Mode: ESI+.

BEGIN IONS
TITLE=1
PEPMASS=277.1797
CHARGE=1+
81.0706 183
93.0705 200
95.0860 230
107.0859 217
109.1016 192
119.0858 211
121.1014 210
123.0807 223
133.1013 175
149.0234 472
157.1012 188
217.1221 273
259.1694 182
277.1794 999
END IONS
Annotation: Ion formula C17H25O3+; adduct and structure open. RT = 10.1 min.
Peak formulas, by exact mass: 277.1794 precursor | 259.1694 C17H23O2+ (H2O lost) | 217.1221 C14H17O2+ (C3H8O lost) | 157.1012 C12H13+ | 149.0234 C8H5O3+ | 119.0858 C9H11+ | 109.1016 C8H13+ | 107.0859 C8H11+ | 95.0860 C7H11+ | 93.0705 C7H9+ | 81.0706 C6H9+

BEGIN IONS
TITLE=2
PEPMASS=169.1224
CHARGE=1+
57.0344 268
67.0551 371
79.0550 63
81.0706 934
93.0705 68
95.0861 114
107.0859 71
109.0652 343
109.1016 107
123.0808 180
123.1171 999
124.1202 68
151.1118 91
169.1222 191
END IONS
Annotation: Ion formula C10H17O2+; adduct and structure open. RT = 10.2 min.
Peak formulas, by exact mass: 169.1222 precursor | 151.1118 C10H15O+ (H2O lost) | 123.1171 C9H15+ (CH2O2 lost) | 109.1016 C8H13+ (C2H4O2 lost) | 109.0652 C7H9O+ (C3H8O lost) | 107.0859 C8H11+ (C2H6O2 lost) | 95.0861 C7H11+ (C3H6O2 lost) | 93.0705 C7H9+ (C3H8O2 lost) | 81.0706 C6H9+ (C4H8O2 lost) | 79.0550 C6H7+ (C4H10O2 lost) | 67.0551 C5H7+ | 57.0344 C3H5O+

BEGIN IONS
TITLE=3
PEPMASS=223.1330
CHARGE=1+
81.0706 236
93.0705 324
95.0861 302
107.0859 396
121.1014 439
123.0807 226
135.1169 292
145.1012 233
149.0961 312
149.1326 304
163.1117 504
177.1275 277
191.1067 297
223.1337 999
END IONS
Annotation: Likely formula C13H18O3 ([M+H]+, ion C13H19O3+). RT = 10.2 min.
Peak formulas, by exact mass: 223.1337 precursor | 191.1067 C12H15O2+ (CH4O lost) | 177.1275 C12H17O+ (CH2O2 lost) | 163.1117 C11H15O+ (C2H4O2 lost) | 149.1326 C11H17+ (C2H2O3 lost) | 149.0961 C10H13O+ (C3H6O2 lost) | 145.1012 C11H13+ (C2H6O3 lost) | 135.1169 C10H15+ (C3H4O3 lost) | 107.0859 C8H11+ | 95.0861 C7H11+ | 93.0705 C7H9+ | 81.0706 C6H9+

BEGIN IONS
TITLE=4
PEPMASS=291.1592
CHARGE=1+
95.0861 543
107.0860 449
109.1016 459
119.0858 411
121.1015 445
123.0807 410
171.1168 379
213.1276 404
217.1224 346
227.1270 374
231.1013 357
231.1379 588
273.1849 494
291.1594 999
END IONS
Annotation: Ion formula C17H23O4+; adduct and structure open. RT = 10.2 min.
Peak formulas, by exact mass: 291.1594 precursor | 231.1379 C15H19O2+ (C2H4O2 lost) | 217.1224 C14H17O2+ (C3H6O2 lost) | 213.1276 C15H17O+ (C2H6O3 lost) | 171.1168 C13H15+ | 119.0858 C9H11+ | 109.1016 C8H13+ | 107.0860 C8H11+ | 95.0861 C7H11+

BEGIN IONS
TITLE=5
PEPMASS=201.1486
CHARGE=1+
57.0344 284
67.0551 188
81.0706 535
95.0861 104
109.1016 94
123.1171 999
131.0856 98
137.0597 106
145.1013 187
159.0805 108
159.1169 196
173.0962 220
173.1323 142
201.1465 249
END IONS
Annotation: Likely formula C11H20O3 ([M+H]+, ion C11H21O3+). RT = 10.2 min.
Peak formulas, by exact mass: 131.0856 C10H11+ (CH10O3 lost) | 123.1171 C9H15+ (C2H6O3 lost) | 109.1016 C8H13+ (C3H8O3 lost) | 95.0861 C7H11+ | 81.0706 C6H9+ | 67.0551 C5H7+ | 57.0344 C3H5O+

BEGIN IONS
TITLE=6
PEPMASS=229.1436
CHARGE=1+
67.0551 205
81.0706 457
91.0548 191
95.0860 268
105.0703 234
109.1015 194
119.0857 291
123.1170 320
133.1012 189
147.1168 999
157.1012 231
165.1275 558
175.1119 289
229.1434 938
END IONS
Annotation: Level 3: C12H20O4 | [M+H]+ | FA 12:2;O2 or isomer. RT = 10.2 min.
Peak formulas, by exact mass: 229.1434 precursor | 175.1119 C12H15O+ (3 H2O lost) | 165.1275 C11H17O+ (CH2O2 + H2O lost) | 157.1012 C12H13+ (H8O4 lost) | 147.1168 C11H15+ (CH6O4 lost) | 123.1170 C9H15+ | 119.0857 C9H11+ | 109.1015 C8H13+ | 105.0703 C8H9+ | 95.0860 C7H11+ | 91.0548 C7H7+ | 81.0706 C6H9+ | 67.0551 C5H7+

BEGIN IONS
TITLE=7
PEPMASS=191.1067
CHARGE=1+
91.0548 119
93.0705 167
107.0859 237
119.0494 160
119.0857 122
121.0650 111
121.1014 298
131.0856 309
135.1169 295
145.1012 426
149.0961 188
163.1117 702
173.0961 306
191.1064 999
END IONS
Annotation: Ion formula C12H15O2+; adduct and structure open. RT = 10.2 min.
Peak formulas, by exact mass: 191.1064 precursor | 173.0961 C12H13O+ (H2O lost) | 163.1117 C11H15O+ (CO lost) | 149.0961 C10H13O+ (C2H2O lost) | 145.1012 C11H13+ (CH2O2 lost) | 135.1169 C10H15+ (C2O2 lost) | 131.0856 C10H11+ (C2H4O2 lost) | 121.0650 C8H9O+ (C4H6O lost) | 119.0857 C9H11+ (C3H4O2 lost) | 119.0494 C8H7O+ (C4H8O lost) | 107.0859 C8H11+ (C4H4O2 lost) | 93.0705 C7H9+ (C5H6O2 lost) | 91.0548 C7H7+

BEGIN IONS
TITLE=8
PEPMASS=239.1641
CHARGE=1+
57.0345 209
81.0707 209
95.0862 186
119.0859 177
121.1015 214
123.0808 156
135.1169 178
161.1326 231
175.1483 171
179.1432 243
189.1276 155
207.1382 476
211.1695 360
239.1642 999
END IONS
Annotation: Ion formula C14H23O3+; adduct and structure open. May be an in-source fragment. RT = 10.3 min.
Peak formulas, by exact mass: 239.1642 precursor | 211.1695 C13H23O2+ (CO lost) | 207.1382 C13H19O2+ (CH4O lost) | 189.1276 C13H17O+ (CH6O2 lost) | 179.1432 C12H19O+ (C2H4O2 lost) | 175.1483 C13H19+ (CH2O2 + H2O lost) | 161.1326 C12H17+ (C2H6O3 lost) | 135.1169 C10H15+ | 119.0859 C9H11+ | 95.0862 C7H11+ | 81.0707 C6H9+ | 57.0345 C3H5O+

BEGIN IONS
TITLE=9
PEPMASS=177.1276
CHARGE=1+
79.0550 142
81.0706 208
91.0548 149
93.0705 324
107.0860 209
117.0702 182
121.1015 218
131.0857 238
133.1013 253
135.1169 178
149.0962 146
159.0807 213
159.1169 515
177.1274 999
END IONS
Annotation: Ion formula C12H17O+; adduct and structure open. RT = 10.3 min.
Peak formulas, by exact mass: 177.1274 precursor | 159.1169 C12H15+ (H2O lost) | 149.0962 C10H13O+ (C2H4 lost) | 135.1169 C10H15+ (C2H2O lost) | 131.0857 C10H11+ (C2H6O lost) | 117.0702 C9H9+ (C3H8O lost) | 107.0860 C8H11+ (C4H6O lost) | 93.0705 C7H9+ (C5H8O lost) | 91.0548 C7H7+ (C5H10O lost) | 81.0706 C6H9+ (C6H8O lost) | 79.0550 C6H7+ (C6H10O lost)

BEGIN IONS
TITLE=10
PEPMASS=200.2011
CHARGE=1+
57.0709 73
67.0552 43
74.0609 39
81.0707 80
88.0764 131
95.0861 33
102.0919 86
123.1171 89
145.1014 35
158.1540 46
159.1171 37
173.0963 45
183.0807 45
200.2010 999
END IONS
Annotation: Likely formula C12H25NO ([M+H]+, ion C12H26NO+). RT = 10.3 min.
Peak formulas, by exact mass: 200.2010 precursor | 158.1540 C9H20NO+ (C3H6 lost) | 123.1171 C9H15+ (C3H11NO lost) | 102.0919 C5H12NO+ (C7H14 lost) | 95.0861 C7H11+ | 88.0764 C4H10NO+ | 81.0707 C6H9+ | 74.0609 C3H8NO+ | 67.0552 C5H7+ | 57.0709 C4H9+

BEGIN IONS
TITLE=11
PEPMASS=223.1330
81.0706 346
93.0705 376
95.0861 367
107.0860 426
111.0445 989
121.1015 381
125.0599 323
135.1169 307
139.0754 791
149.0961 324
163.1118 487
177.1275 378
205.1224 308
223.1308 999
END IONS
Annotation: No annotation. RT = 10.4 min

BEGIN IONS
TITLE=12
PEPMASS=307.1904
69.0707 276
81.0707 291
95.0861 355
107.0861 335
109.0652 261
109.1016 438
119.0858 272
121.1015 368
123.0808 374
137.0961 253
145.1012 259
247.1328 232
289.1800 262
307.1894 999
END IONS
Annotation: Not annotated. RT = 10.4 min

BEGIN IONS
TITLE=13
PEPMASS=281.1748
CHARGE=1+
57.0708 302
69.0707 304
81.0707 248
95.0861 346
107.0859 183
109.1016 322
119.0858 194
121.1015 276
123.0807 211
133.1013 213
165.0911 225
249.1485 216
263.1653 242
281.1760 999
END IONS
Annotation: Ion formula C16H25O4+; adduct and structure open. RT = 10.4 min.
Peak formulas, by exact mass: 281.1760 precursor | 263.1653 C16H23O3+ (H2O lost) | 249.1485 C15H21O3+ (CH4O lost) | 165.0911 C10H13O2+ | 119.0858 C9H11+ | 109.1016 C8H13+ | 107.0859 C8H11+ | 95.0861 C7H11+ | 81.0707 C6H9+ | 69.0707 C5H9+ | 57.0708 C4H9+

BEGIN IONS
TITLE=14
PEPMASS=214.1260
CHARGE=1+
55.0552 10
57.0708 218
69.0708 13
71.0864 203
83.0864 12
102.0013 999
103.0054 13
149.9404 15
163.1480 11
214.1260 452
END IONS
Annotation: Octhilinone, CCCCCCCCn1sccc1=O; C11H19NOS, [M+H]+. No standard was run. RT = 10.5 min.
Ranked candidates for C11H19NOS [M+H]+: Octhilinone, CCCCCCCCn1sccc1=O 0.97 | something else 0.03
Peak formulas, by exact mass: 214.1260 precursor | 102.0013 C3H4NOS+ | 71.0864 C5H11+ from *CCCCC | 57.0708 C4H9+ from *CCCC

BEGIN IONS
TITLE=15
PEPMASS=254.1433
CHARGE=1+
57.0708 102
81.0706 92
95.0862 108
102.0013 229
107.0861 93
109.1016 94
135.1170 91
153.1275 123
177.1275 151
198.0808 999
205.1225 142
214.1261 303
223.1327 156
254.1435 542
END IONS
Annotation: [M+H]+ of C11H19N5S: Irgarol, CSc1nc(NC2CC2)nc(NC(C)(C)C)n1, or an isomer much like it. RT = 10.5 min.
Ranked candidates for C11H19N5S [M+H]+: Irgarol, CSc1nc(NC2CC2)nc(NC(C)(C)C)n1 0.22 | something else 0.78
Peak formulas, by exact mass: 254.1435 precursor | 198.0808 C7H12N5S+ (C4H8 lost) | 177.1275 C10H15N3+• | 109.1016 C8H13+ | 107.0861 C8H11+ | 95.0862 C7H11+ | 81.0706 C6H9+ | 57.0708 C4H9+

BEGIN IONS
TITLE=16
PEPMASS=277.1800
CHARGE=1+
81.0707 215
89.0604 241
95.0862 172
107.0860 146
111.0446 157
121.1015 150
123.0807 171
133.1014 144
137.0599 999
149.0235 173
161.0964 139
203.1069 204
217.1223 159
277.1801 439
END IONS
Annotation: Ion formula C17H25O3+; adduct and structure open. RT = 10.5 min.
Peak formulas, by exact mass: 277.1801 precursor | 217.1223 C14H17O2+ (C3H8O lost) | 203.1069 C13H15O2+ (C4H10O lost) | 161.0964 C11H13O+ | 149.0235 C8H5O3+ | 137.0599 C8H9O2+ | 111.0446 C6H7O2+ | 107.0860 C8H11+ | 95.0862 C7H11+ | 81.0707 C6H9+

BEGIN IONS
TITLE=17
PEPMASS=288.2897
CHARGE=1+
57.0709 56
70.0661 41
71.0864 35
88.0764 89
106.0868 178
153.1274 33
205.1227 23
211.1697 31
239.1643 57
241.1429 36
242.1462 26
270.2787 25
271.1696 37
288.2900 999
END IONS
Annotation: Ion formula C17H38NO2+; adduct and structure open. RT = 10.5 min.
Ranked candidates for C17H34O2 [M+NH4]+: Methyl hexadecanoate, CCCCCCCCCCCCCCCC(=O)OC 0.24 | FA 17:0, CCCCCCCCCCCCCCCCC(=O)O 0.12 | something else 0.64
Peak formulas, by exact mass: 288.2900 precursor | 153.1274 C10H17O+ | 106.0868 C4H12NO2+ | 88.0764 C4H10NO+ | 71.0864 C5H11+ | 70.0661 C4H8N+ | 57.0709 C4H9+

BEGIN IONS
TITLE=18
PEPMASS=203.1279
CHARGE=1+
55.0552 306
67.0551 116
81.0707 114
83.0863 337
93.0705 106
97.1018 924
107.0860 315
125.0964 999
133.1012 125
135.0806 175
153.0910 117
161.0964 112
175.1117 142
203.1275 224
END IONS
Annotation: Ion formula C10H19O4+; adduct and structure open. RT = 10.5 min.
Peak formulas, by exact mass: 203.1275 precursor | 153.0910 C9H13O2+ (CH6O2 lost) | 135.0806 C9H11O+ (CH8O3 lost) | 125.0964 C8H13O+ (C2H6O3 lost) | 107.0860 C8H11+ (C2H8O4 lost) | 97.1018 C7H13+ | 93.0705 C7H9+ | 83.0863 C6H11+ | 81.0707 C6H9+ | 67.0551 C5H7+ | 55.0552 C4H7+

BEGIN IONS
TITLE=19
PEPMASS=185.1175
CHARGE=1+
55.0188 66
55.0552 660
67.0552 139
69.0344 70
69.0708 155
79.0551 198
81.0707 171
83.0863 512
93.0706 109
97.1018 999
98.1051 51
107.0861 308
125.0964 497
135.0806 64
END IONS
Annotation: Ion formula C10H17O3+; adduct and structure open. RT = 10.6 min.
Peak formulas, by exact mass: 135.0806 C9H11O+ (CH6O2 lost) | 125.0964 C8H13O+ (C2H4O2 lost) | 107.0861 C8H11+ (C2H6O3 lost) | 97.1018 C7H13+ (C3H4O3 lost) | 93.0706 C7H9+ (C3H8O3 lost) | 83.0863 C6H11+ | 81.0707 C6H9+ | 79.0551 C6H7+ | 69.0708 C5H9+ | 69.0344 C4H5O+ | 67.0552 C5H7+ | 55.0552 C4H7+ | 55.0188 C3H3O+

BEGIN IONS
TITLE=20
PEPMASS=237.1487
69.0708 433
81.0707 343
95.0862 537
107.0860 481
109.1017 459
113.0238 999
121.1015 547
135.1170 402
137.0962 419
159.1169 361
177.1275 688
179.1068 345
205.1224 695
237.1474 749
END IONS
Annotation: No annotation. RT = 10.6 min

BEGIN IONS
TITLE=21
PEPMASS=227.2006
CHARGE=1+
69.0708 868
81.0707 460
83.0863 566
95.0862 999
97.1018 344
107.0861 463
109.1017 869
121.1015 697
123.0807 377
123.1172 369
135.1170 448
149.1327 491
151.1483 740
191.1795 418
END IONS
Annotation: Likely formula C14H26O2 ([M+H]+, ion C14H27O2+). RT = 10.6 min.
Peak formulas, by exact mass: 191.1795 C14H23+ (2 H2O lost) | 151.1483 C11H19+ (C3H8O2 lost) | 149.1327 C11H17+ (C3H10O2 lost) | 123.1172 C9H15+ | 109.1017 C8H13+ | 107.0861 C8H11+ | 97.1018 C7H13+ | 95.0862 C7H11+ | 83.0863 C6H11+ | 81.0707 C6H9+ | 69.0708 C5H9+

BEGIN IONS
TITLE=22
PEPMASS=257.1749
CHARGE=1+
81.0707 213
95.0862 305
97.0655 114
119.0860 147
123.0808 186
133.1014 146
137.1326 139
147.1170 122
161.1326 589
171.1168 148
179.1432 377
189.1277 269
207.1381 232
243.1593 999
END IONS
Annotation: Ion formula C14H25O4+; adduct and structure open. RT = 10.6 min.
Peak formulas, by exact mass: 243.1593 C13H23O4+ (CH2 lost) | 207.1381 C13H19O2+ (CH6O2 lost) | 189.1277 C13H17O+ (CH8O3 lost) | 179.1432 C12H19O+ (C2H6O3 lost) | 171.1168 C13H15+ (CH10O4 lost) | 161.1326 C12H17+ (C2H8O4 lost) | 147.1170 C11H15+ | 137.1326 C10H17+ | 119.0860 C9H11+ | 97.0655 C6H9O+ | 95.0862 C7H11+ | 81.0707 C6H9+

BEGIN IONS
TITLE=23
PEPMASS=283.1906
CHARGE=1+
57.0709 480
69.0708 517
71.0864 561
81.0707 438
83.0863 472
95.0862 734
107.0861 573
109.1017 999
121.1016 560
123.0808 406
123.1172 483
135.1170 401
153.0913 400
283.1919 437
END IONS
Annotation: Ion formula C16H27O4+; adduct and structure open. RT = 10.7 min.
Peak formulas, by exact mass: 283.1919 precursor | 153.0913 C9H13O2+ | 135.1170 C10H15+ | 123.1172 C9H15+ | 109.1017 C8H13+ | 107.0861 C8H11+ | 95.0862 C7H11+ | 83.0863 C6H11+ | 81.0707 C6H9+ | 71.0864 C5H11+ | 69.0708 C5H9+ | 57.0709 C4H9+

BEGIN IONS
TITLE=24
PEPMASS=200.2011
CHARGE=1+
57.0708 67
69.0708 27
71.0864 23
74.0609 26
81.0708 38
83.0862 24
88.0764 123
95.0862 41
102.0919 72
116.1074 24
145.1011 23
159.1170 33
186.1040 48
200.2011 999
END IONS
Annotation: Likely formula C12H25NO ([M+H]+, ion C12H26NO+). RT = 10.7 min.
Ranked candidates for C12H25NO [M+H]+: Dodecanamide, CCCCCCCCCCCC(N)=O 0.30 | something else 0.70
Peak formulas, by exact mass: 200.2011 precursor | 116.1074 C6H14NO+ (C6H12 lost) | 102.0919 C5H12NO+ (C7H14 lost) | 95.0862 C7H11+ | 88.0764 C4H10NO+ | 83.0862 C6H11+ | 81.0708 C6H9+ | 74.0609 C3H8NO+ | 71.0864 C5H11+ | 69.0708 C5H9+ | 57.0708 C4H9+

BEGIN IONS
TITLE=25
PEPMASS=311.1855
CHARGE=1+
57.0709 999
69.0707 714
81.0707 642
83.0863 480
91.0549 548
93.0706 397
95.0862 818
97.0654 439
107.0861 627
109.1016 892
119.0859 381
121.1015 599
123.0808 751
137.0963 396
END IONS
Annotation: Ion formula C17H27O5+; adduct and structure open. RT = 10.7 min.
Peak formulas, by exact mass: 137.0963 C9H13O+ | 119.0859 C9H11+ | 109.1016 C8H13+ | 107.0861 C8H11+ | 97.0654 C6H9O+ | 95.0862 C7H11+ | 93.0706 C7H9+ | 91.0549 C7H7+ | 83.0863 C6H11+ | 81.0707 C6H9+ | 69.0707 C5H9+ | 57.0709 C4H9+

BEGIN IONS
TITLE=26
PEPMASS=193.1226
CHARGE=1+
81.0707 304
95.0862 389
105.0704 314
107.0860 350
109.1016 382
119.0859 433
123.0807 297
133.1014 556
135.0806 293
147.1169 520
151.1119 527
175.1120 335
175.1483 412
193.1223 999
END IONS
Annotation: Ion formula C12H17O2+; adduct and structure open. May be an in-source fragment. RT = 10.7 min.
Peak formulas, by exact mass: 193.1223 precursor | 175.1120 C12H15O+ (H2O lost) | 151.1119 C10H15O+ (C2H2O lost) | 147.1169 C11H15+ (CH2O2 lost) | 135.0806 C9H11O+ (C3H6O lost) | 119.0859 C9H11+ (C3H6O2 lost) | 109.1016 C8H13+ (C4H4O2 lost) | 107.0860 C8H11+ (C4H6O2 lost) | 105.0704 C8H9+ (C4H8O2 lost) | 95.0862 C7H11+ (C5H6O2 lost) | 81.0707 C6H9+

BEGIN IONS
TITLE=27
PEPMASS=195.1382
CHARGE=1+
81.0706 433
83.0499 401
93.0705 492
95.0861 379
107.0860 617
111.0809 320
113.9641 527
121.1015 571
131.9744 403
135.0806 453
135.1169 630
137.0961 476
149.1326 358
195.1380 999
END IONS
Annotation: Ion formula C12H19O2+; adduct and structure open. May be an in-source fragment. RT = 10.7 min.
Peak formulas, by exact mass: 195.1380 precursor | 149.1326 C11H17+ (CH2O2 lost) | 137.0961 C9H13O+ (C3H6O lost) | 135.1169 C10H15+ (C2H4O2 lost) | 135.0806 C9H11O+ (C3H8O lost) | 111.0809 C7H11O+ (C5H8O lost) | 107.0860 C8H11+ (C4H8O2 lost) | 95.0861 C7H11+ | 93.0705 C7H9+ | 83.0499 C5H7O+ | 81.0706 C6H9+

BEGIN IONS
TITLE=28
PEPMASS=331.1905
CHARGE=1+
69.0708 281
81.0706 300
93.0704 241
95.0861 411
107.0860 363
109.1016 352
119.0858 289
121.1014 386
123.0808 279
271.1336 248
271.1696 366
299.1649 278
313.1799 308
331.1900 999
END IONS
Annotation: Ion formula C20H27O4+; adduct and structure open. RT = 10.7 min.
Peak formulas, by exact mass: 331.1900 precursor | 313.1799 C20H25O3+ (H2O lost) | 299.1649 C19H23O3+ (CH4O lost) | 271.1696 C18H23O2+ (C2H4O2 lost) | 271.1336 C17H19O3+ (C3H8O lost) | 119.0858 C9H11+ | 109.1016 C8H13+ | 107.0860 C8H11+ | 95.0861 C7H11+ | 93.0704 C7H9+ | 81.0706 C6H9+ | 69.0708 C5H9+

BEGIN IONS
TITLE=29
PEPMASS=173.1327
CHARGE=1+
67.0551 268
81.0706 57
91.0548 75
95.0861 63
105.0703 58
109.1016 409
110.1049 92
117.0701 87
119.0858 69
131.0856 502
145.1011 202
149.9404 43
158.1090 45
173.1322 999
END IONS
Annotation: Ion formula C13H17+; adduct and structure open. RT = 10.8 min.
Peak formulas, by exact mass: 173.1322 precursor | 145.1011 C11H13+ (C2H4 lost) | 131.0856 C10H11+ (C3H6 lost) | 119.0858 C9H11+ (C4H6 lost) | 117.0701 C9H9+ (C4H8 lost) | 109.1016 C8H13+ (C5H4 lost) | 105.0703 C8H9+ (C5H8 lost) | 95.0861 C7H11+ (C6H6 lost) | 91.0548 C7H7+ (C6H10 lost) | 81.0706 C6H9+ (C7H8 lost) | 67.0551 C5H7+

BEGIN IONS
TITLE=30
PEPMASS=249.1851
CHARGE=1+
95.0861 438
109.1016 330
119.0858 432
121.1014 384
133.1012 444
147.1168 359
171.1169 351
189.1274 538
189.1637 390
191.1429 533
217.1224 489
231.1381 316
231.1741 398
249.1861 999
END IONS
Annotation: Ion formula C16H25O2+; adduct and structure open. RT = 10.8 min.
Peak formulas, by exact mass: 249.1861 precursor | 231.1741 C16H23O+ (H2O lost) | 191.1429 C13H19O+ (C3H6O lost) | 189.1637 C14H21+ (C2H4O2 lost) | 189.1274 C13H17O+ (C3H8O lost) | 171.1169 C13H15+ (C3H10O2 lost) | 147.1168 C11H15+ | 119.0858 C9H11+ | 109.1016 C8H13+ | 95.0861 C7H11+

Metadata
Listed for the study as a whole: Synechococcus, environmental samples
Acquired on: Q Exactive
Method: Neg mode, MS1
Material: marine DOM
Title: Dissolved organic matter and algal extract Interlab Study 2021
Tags: Marine water, Phytoplankton
